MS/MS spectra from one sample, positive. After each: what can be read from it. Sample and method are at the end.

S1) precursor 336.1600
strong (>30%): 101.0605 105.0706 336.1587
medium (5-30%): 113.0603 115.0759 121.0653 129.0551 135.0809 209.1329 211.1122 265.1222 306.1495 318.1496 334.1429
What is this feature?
Best ion formula, uncertain: C21H22NO3+. It comes off at 596 s.
Fragment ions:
336.1587 = C21H22NO3+ precursor
318.1496 = C21H20NO2+ loss of H2O
306.1495 = C20H20NO2+ loss of CH2O
265.1222 = C18H17O2+ loss of C3H5NO
211.1122 = C15H15O+
209.1329 = C16H17+
135.0809 = C9H11O+
129.0551 = C6H9O3+
121.0653 = C8H9O+
115.0759 = C6H11O2+
113.0603 = C6H9O2+
105.0706 = C8H9+
101.0605 = C5H9O2+

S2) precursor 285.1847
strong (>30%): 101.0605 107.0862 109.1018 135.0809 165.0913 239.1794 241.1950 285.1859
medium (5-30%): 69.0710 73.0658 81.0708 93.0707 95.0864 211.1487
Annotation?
The ion is best explained as C19H25O2+. It comes off at 565 s.
Fragment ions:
285.1859 = C19H25O2+ precursor
241.1950 = C18H25+ loss of CO2
239.1794 = C18H23+ loss of CH2O2
211.1487 = C16H19+ loss of C3H6O2
165.0913 = C10H13O2+
135.0809 = C9H11O+
109.1018 = C8H13+
107.0862 = C8H11+
101.0605 = C5H9O2+
95.0864 = C7H11+
93.0707 = C7H9+
81.0708 = C6H9+
73.0658 = C4H9O+
69.0710 = C5H9+

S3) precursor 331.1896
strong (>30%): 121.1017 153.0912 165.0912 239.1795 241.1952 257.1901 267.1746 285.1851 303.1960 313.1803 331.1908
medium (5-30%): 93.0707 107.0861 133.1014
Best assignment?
Formula only (level 4): ion C20H27O4+; adduct uncertain. It comes off at 563 s.
Fragment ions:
331.1908 = C20H27O4+ precursor
313.1803 = C20H25O3+ loss of H2O
303.1960 = C19H27O3+ loss of CO
285.1851 = C19H25O2+ loss of CH2O2
267.1746 = C19H23O+ loss of CH2O2 + H2O
257.1901 = C18H25O+ loss of C2H2O3
241.1952 = C18H25+ loss of C2H2O4
239.1795 = C18H23+ loss of C2H4O4
165.0912 = C10H13O2+
153.0912 = C9H13O2+
133.1014 = C10H13+
121.1017 = C9H13+
107.0861 = C8H11+
93.0707 = C7H9+

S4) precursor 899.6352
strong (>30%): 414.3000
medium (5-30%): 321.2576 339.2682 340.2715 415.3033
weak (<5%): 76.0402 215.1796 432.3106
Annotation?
Composition C52H87N2O10+; not identified further. Likely class: Steroids and steroid derivatives. It comes off at 567 s.
Chance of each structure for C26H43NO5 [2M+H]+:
glycodeoxycholic acid, CC(CCC(=O)NCC(=O)O)C1CCC2C3CCC4CC(O)CCC4(C)C3CC(O)C12C (0.30)
Glycoursodeoxycholic acid, CC(CCC(=O)NCC(=O)O)C1CCC2C3C(O)CC4CC(O)CCC4(C)C3CCC12C (0.29)
Glycohyodeoxycholic acid, CC(CCC(=O)NCC(=O)O)C1CCC2C3CC(O)C4CC(O)CCC4(C)C3CCC12C (0.04)
other (0.37)
Fragment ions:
414.3000 = C26H40NO3+
339.2682 = C24H35O+
321.2576 = C24H33+
76.0402 = C2H6NO2+

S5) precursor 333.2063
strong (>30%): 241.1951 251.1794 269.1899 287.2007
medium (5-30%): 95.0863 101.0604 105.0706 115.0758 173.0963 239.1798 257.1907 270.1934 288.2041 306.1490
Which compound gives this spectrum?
Ion C20H29O4+, likely [M+H]+ of C20H28O4; structure open. It comes off at 592 s.
Fragment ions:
287.2007 = C19H27O2+ loss of CH2O2
269.1899 = C19H25O+ loss of CH2O2 + H2O
257.1907 = C18H25O+ loss of C2H4O3
251.1794 = C19H23+ loss of CH6O4
241.1951 = C18H25+ loss of C2H4O4
239.1798 = C18H23+ loss of C2H6O4
173.0963 = C12H13O+
115.0758 = C6H11O2+
105.0706 = C8H9+
101.0604 = C5H9O2+
95.0863 = C7H11+

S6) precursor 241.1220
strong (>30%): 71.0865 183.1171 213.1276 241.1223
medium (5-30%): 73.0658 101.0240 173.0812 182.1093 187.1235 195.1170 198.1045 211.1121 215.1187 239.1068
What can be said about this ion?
Composition C16H17O2+; not identified further. May be an in-source fragment. It comes off at 576 s.
Fragment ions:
241.1223 = C16H17O2+ precursor
213.1276 = C15H17O+ loss of CO
211.1121 = C15H15O+ loss of CH2O
195.1170 = C15H15+ loss of CH2O2
183.1171 = C14H15+ loss of C2H2O2
182.1093 = C14H14+•
73.0658 = C4H9O+
71.0865 = C5H11+

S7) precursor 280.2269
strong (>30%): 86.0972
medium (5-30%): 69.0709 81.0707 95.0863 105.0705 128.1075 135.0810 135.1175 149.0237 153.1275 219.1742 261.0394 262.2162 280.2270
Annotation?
Composition C17H30NO2+; not identified further. It comes off at 580 s.
Fragment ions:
280.2270 = C17H30NO2+ precursor
262.2162 = C17H28NO+ loss of H2O
219.1742 = C15H23O+ loss of C2H7NO
153.1275 = C10H17O+
135.1175 = C10H15+
135.0810 = C9H11O+
105.0705 = C8H9+
95.0863 = C7H11+
81.0707 = C6H9+
69.0709 = C5H9+

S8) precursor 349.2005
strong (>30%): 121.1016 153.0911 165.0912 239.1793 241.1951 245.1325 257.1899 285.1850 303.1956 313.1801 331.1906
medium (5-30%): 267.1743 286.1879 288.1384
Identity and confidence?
Ion C20H29O5+, likely [M+H]+ of C20H28O5; structure open. It comes off at 572 s.
Chance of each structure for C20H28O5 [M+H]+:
Gibberellin A53, C=C1CC23CC1(O)CCC2C1(C)CCCC(C)(C(=O)O)C1C3C(=O)O (0.15)
Gibberellin A14, C=C1CC23CC1CCC2C1(C)CCC(O)C(C)(C(=O)O)C1C3C(=O)O (0.11)
C=C1CC23CC1CCC2C1(CO)CCCC(C)(C(=O)O)C1C3C(=O)O (0.06)
Gibberellin A112, C=C1CC23CC1C(O)CC2C1(C)CCCC(C)(C(=O)O)C1C3C(=O)O (0.06)
gibberellin A110, C=C1CC23CC1CCC2C1(C)CC(O)CC(C)(C(=O)O)C1C3C(=O)O (0.04)
other (0.58)
Fragment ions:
331.1906 = C20H27O4+ loss of H2O
313.1801 = C20H25O3+ loss of 2 H2O
303.1956 = C19H27O3+ loss of CH2O2
285.1850 = C19H25O2+ loss of CH2O2 + H2O
267.1743 = C19H23O+ loss of CH6O4
257.1899 = C18H25O+ loss of C2H4O4
245.1325 = C19H17+
241.1951 = C18H25+
239.1793 = C18H23+
165.0912 = C10H13O2+
153.0911 = C9H13O2+
121.1016 = C9H13+

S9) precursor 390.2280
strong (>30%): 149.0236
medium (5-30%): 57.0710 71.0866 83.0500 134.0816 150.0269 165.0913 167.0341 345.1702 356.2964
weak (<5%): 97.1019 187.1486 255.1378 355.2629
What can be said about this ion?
Ion C22H32NO5+, likely [M+NH4]+ of C22H28O5; structure open. It comes off at 587 s.
Fragment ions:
345.1702 = C20H25O5+ loss of C2H7N
255.1378 = C17H19O2+
187.1486 = C14H19+
167.0341 = C8H7O4+
165.0913 = C10H13O2+
149.0236 = C8H5O3+
97.1019 = C7H13+
83.0500 = C5H7O+
71.0866 = C5H11+
57.0710 = C4H9+

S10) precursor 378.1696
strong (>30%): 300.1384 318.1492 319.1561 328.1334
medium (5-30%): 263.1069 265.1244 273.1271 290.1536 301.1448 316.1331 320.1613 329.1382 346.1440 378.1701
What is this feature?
Best ion formula, uncertain: C23H24NO4+. It comes off at 573 s.
Fragment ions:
378.1701 = C23H24NO4+ precursor
346.1440 = C22H20NO3+ loss of CH4O
328.1334 = C22H18NO2+ loss of CH6O2
319.1561 = C21H21NO2+•
318.1492 = C21H20NO2+ loss of C2H4O2
316.1331 = C21H18NO2+ loss of C2H6O2
301.1448 = C18H21O4+ loss of C5H3N
300.1384 = C21H18NO+ loss of C2H6O3
290.1536 = C20H20NO+ loss of C3H4O3
273.1271 = C20H17O+
265.1244 = C18H17O2+
263.1069 = C18H15O2+

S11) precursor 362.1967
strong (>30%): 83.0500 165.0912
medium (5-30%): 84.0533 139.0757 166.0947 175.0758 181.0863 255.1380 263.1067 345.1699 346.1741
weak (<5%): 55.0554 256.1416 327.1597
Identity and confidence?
Ion C20H28NO5+, likely [M+NH4]+ of C20H24O5; structure open. It comes off at 586 s.
Fragment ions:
345.1699 = C20H25O5+ loss of NH3
263.1067 = C18H15O2+ loss of C2H13NO3
255.1380 = C17H19O2+
181.0863 = C10H13O3+
175.0758 = C11H11O2+
165.0912 = C10H13O2+
139.0757 = C8H11O2+
83.0500 = C5H7O+
55.0554 = C4H7+

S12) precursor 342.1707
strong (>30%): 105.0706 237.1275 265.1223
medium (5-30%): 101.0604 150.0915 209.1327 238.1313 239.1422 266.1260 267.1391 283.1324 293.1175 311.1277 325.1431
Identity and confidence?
Composition C20H24NO4+; not identified further. It comes off at 602 s.
Fragment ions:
325.1431 = C20H21O4+ loss of NH3
311.1277 = C19H19O4+ loss of CH5N
293.1175 = C19H17O3+ loss of CH7NO
283.1324 = C18H19O3+ loss of C2H5NO
267.1391 = C18H19O2+ loss of C2H5NO2
265.1223 = C18H17O2+ loss of C2H7NO2
237.1275 = C17H17O+
209.1327 = C16H17+
150.0915 = C9H12NO+
105.0706 = C8H9+
101.0604 = C5H9O2+

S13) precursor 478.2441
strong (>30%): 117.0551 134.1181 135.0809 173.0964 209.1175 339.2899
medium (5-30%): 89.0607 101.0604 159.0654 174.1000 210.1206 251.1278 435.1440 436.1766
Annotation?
Composition C25H36NO8+; not identified further. Likely class: Benzene and substituted derivatives. It comes off at 587 s.
Fragment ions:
251.1278 = C14H19O4+
209.1175 = C12H17O3+
173.0964 = C12H13O+
159.0654 = C7H11O4+
135.0809 = C9H11O+
117.0551 = C5H9O3+
101.0604 = C5H9O2+
89.0607 = C4H9O2+

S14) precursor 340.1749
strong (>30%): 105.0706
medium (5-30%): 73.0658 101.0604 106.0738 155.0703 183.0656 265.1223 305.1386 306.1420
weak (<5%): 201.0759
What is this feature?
Ion C17H26NO6+, likely [M+NH4]+ of C17H22O6; structure open. It comes off at 567 s.
Fragment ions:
305.1386 = C17H21O5+ loss of H2O + NH3
183.0656 = C9H11O4+
155.0703 = C8H11O3+
105.0706 = C8H9+
101.0604 = C5H9O2+
73.0658 = C4H9O+

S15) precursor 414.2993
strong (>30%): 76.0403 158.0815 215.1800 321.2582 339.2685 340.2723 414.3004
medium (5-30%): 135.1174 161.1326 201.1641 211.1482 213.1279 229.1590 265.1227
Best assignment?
Composition C26H40NO3+; not identified further. Likely class: Steroids and steroid derivatives. May be an in-source fragment. It comes off at 568 s.
Fragment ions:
414.3004 = C26H40NO3+ precursor
339.2685 = C24H35O+ loss of C2H5NO2
321.2582 = C24H33+ loss of C2H7NO3
229.1590 = C16H21O+
215.1800 = C16H23+
213.1279 = C15H17O+
211.1482 = C16H19+
201.1641 = C15H21+
161.1326 = C12H17+
158.0815 = C7H12NO3+
135.1174 = C10H15+
76.0403 = C2H6NO2+

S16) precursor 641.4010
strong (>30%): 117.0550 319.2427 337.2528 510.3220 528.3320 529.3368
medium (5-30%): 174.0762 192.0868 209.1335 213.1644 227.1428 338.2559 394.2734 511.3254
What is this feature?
Ion C33H57N2O10+, likely [M+NH4]+ of C33H53NO10; structure open. It comes off at 589 s.
Fragment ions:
528.3320 = C31H46NO6+
510.3220 = C31H44NO5+
394.2734 = C23H38O5+•
337.2528 = C24H33O+
319.2427 = C24H31+
227.1428 = C16H19O+
213.1644 = C16H21+
209.1335 = C16H17+
192.0868 = C7H14NO5+
174.0762 = C7H12NO4+
117.0550 = C5H9O3+

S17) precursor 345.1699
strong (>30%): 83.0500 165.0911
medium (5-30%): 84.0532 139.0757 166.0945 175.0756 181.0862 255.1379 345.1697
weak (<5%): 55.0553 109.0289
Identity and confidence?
Composition C20H25O5+; not identified further. It comes off at 585 s.
Fragment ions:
345.1697 = C20H25O5+ precursor
255.1379 = C17H19O2+ loss of C3H6O3
181.0862 = C10H13O3+
175.0756 = C11H11O2+
165.0911 = C10H13O2+
139.0757 = C8H11O2+
109.0289 = C6H5O2+
83.0500 = C5H7O+
55.0553 = C4H7+

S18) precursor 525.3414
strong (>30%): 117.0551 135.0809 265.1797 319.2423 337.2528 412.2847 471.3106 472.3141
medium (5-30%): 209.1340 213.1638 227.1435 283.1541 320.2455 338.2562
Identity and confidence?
Composition C29H49O8+; not identified further. Another ion of the same compound would help confirm this. It comes off at 583 s.
Fragment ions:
471.3106 = C29H43O5+ loss of 3 H2O
412.2847 = C23H40O6+•
283.1541 = C15H23O5+
265.1797 = C16H25O3+
227.1435 = C16H19O+
213.1638 = C16H21+
209.1340 = C16H17+
135.0809 = C9H11O+
117.0551 = C5H9O3+

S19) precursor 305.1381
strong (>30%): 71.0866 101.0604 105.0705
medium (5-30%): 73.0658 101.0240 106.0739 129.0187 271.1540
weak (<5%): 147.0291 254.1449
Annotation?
Composition C17H21O5+; not identified further. Co-elutes with S14, which gives this ion as a fragment: possibly formed in the source. It comes off at 569 s.
Fragment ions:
147.0291 = C5H7O5+
129.0187 = C5H5O4+
105.0705 = C8H9+
101.0604 = C5H9O2+
101.0240 = C4H5O3+
73.0658 = C4H9O+
71.0866 = C5H11+

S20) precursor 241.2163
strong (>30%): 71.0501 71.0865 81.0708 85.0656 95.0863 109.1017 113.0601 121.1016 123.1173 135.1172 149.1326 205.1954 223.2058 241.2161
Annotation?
Ion C15H29O2+, likely [M+H]+ of C15H28O2; structure open. It comes off at 590 s.
Fragment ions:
241.2161 = C15H29O2+ precursor
223.2058 = C15H27O+ loss of H2O
205.1954 = C15H25+ loss of 2 H2O
123.1173 = C9H15+
121.1016 = C9H13+
113.0601 = C6H9O2+
109.1017 = C8H13+
95.0863 = C7H11+
85.0656 = C5H9O+
81.0708 = C6H9+
71.0865 = C5H11+
71.0501 = C4H7O+

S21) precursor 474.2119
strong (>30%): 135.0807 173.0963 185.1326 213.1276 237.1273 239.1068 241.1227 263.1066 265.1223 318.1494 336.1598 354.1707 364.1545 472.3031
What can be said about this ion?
Ion C25H32NO8+, likely [M+H]+ of C25H31NO8; structure open. It comes off at 579 s.
Fragment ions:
364.1545 = C22H22NO4+
354.1707 = C21H24NO4+
336.1598 = C21H22NO3+
265.1223 = C18H17O2+
263.1066 = C18H15O2+
241.1227 = C16H17O2+
239.1068 = C16H15O2+
237.1273 = C17H17O+
213.1276 = C15H17O+
185.1326 = C14H17+
173.0963 = C12H13O+
135.0807 = C9H11O+

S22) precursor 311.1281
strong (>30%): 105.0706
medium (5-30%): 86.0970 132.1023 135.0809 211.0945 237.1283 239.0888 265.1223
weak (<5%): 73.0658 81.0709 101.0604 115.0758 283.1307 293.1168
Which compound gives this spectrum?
Composition C19H19O4+; not identified further. It comes off at 603 s.
Fragment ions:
293.1168 = C19H17O3+ loss of H2O
265.1223 = C18H17O2+ loss of CH2O2
237.1283 = C17H17O+ loss of C2H2O3
135.0809 = C9H11O+
115.0758 = C6H11O2+
105.0706 = C8H9+
101.0604 = C5H9O2+
81.0709 = C6H9+
73.0658 = C4H9O+

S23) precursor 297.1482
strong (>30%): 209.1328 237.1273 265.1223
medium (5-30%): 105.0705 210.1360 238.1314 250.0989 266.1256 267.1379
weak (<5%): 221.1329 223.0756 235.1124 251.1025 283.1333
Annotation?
Composition C19H21O3+; not identified further. It comes off at 578 s.
Fragment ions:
283.1333 = C18H19O3+ loss of CH2
267.1379 = C18H19O2+ loss of CH2O
265.1223 = C18H17O2+ loss of CH4O
250.0989 = C17H14O2+•
237.1273 = C17H17O+ loss of C2H4O2
223.0756 = C15H11O2+ loss of C4H10O
209.1328 = C16H17+ loss of C3H4O3
105.0705 = C8H9+

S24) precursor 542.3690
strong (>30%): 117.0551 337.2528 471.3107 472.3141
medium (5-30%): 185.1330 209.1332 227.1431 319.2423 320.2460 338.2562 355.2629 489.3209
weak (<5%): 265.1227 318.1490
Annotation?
Ion C29H52NO8+, likely [M+NH4]+ of C29H48O8; structure open. Likely class: Steroids and steroid derivatives. It comes off at 583 s.
Fragment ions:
489.3209 = C29H45O6+ loss of 2 H2O + NH3
471.3107 = C29H43O5+ loss of H9NO3
265.1227 = C18H17O2+
227.1431 = C16H19O+
209.1332 = C16H17+
185.1330 = C14H17+
117.0551 = C5H9O3+

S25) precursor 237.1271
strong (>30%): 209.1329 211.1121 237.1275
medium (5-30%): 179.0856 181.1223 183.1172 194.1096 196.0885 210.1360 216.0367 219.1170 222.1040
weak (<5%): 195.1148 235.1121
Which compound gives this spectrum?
Best ion formula, uncertain: C17H17O+. It comes off at 574 s.
Fragment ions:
237.1275 = C17H17O+ precursor
222.1040 = C16H14O+•
219.1170 = C17H15+ loss of H2O
211.1121 = C15H15O+ loss of C2H2
209.1329 = C16H17+ loss of CO
194.1096 = C15H14+•
183.1172 = C14H15+ loss of C3H2O
179.0856 = C14H11+ loss of C3H6O

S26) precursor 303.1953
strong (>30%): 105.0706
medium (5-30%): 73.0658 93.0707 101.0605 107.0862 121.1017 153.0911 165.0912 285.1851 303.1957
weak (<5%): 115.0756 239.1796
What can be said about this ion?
Composition C19H27O3+; not identified further. It comes off at 564 s.
Fragment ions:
303.1957 = C19H27O3+ precursor
285.1851 = C19H25O2+ loss of H2O
165.0912 = C10H13O2+
153.0911 = C9H13O2+
121.1017 = C9H13+
107.0862 = C8H11+
105.0706 = C8H9+
101.0605 = C5H9O2+
93.0707 = C7H9+
73.0658 = C4H9O+

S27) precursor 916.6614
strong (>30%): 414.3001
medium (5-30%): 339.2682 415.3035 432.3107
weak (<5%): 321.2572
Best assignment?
Composition C52H90N3O10+; not identified further. Another ion of the same compound would help confirm this. It comes off at 569 s.
Fragment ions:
432.3107 = C26H42NO4+
414.3001 = C26H40NO3+
339.2682 = C24H35O+

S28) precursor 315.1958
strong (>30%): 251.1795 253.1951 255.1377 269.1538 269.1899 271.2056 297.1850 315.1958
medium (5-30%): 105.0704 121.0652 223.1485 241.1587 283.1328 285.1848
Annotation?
Composition C20H27O3+; not identified further. It comes off at 592 s.
Fragment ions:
315.1958 = C20H27O3+ precursor
297.1850 = C20H25O2+ loss of H2O
285.1848 = C19H25O2+ loss of CH2O
271.2056 = C19H27O+ loss of CO2
269.1899 = C19H25O+ loss of CH2O2
269.1538 = C18H21O2+ loss of C2H6O
255.1377 = C17H19O2+ loss of C3H8O
253.1951 = C19H25+ loss of CH2O3
251.1795 = C19H23+ loss of CH2O2 + H2O
241.1587 = C17H21O+ loss of C3H6O2
223.1485 = C17H19+ loss of C3H8O3
121.0652 = C8H9O+
105.0704 = C8H9+

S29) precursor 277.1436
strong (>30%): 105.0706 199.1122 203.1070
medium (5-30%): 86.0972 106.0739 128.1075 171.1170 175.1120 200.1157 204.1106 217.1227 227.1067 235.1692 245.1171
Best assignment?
C16H21O4+ fits the precursor and fragments; [M+H]+ of C16H20O4. Structure not assigned. It comes off at 597 s.
Fragment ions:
245.1171 = C15H17O3+ loss of CH4O
227.1067 = C15H15O2+ loss of CH6O2
217.1227 = C14H17O2+ loss of C2H4O2
203.1070 = C13H15O2+ loss of C3H6O2
199.1122 = C14H15O+ loss of C2H6O3
175.1120 = C12H15O+
171.1170 = C13H15+
105.0706 = C8H9+

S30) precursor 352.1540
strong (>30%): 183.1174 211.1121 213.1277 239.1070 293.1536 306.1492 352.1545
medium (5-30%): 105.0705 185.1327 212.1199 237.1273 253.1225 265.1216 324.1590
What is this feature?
Composition C21H22NO4+; not identified further. It comes off at 574 s.
Fragment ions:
352.1545 = C21H22NO4+ precursor
324.1590 = C20H22NO3+ loss of CO
306.1492 = C20H20NO2+ loss of CH2O2
293.1536 = C20H21O2+ loss of CHNO2
253.1225 = C17H17O2+ loss of C4H5NO2
239.1070 = C16H15O2+
237.1273 = C17H17O+
213.1277 = C15H17O+
212.1199 = C15H16O+•
211.1121 = C15H15O+
185.1327 = C14H17+
183.1174 = C14H15+
105.0705 = C8H9+

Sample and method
Sample origin: Fusarium fujikuroi
MS platform: Q Exactive
Run details: material: culture extract; medium: low-nitrogen ICI medium (6 mM NH4NO3); treatment: unconditioned medium control
Data set: Fusarium
Keywords: Co-Culture 10% ICI 100% ICI
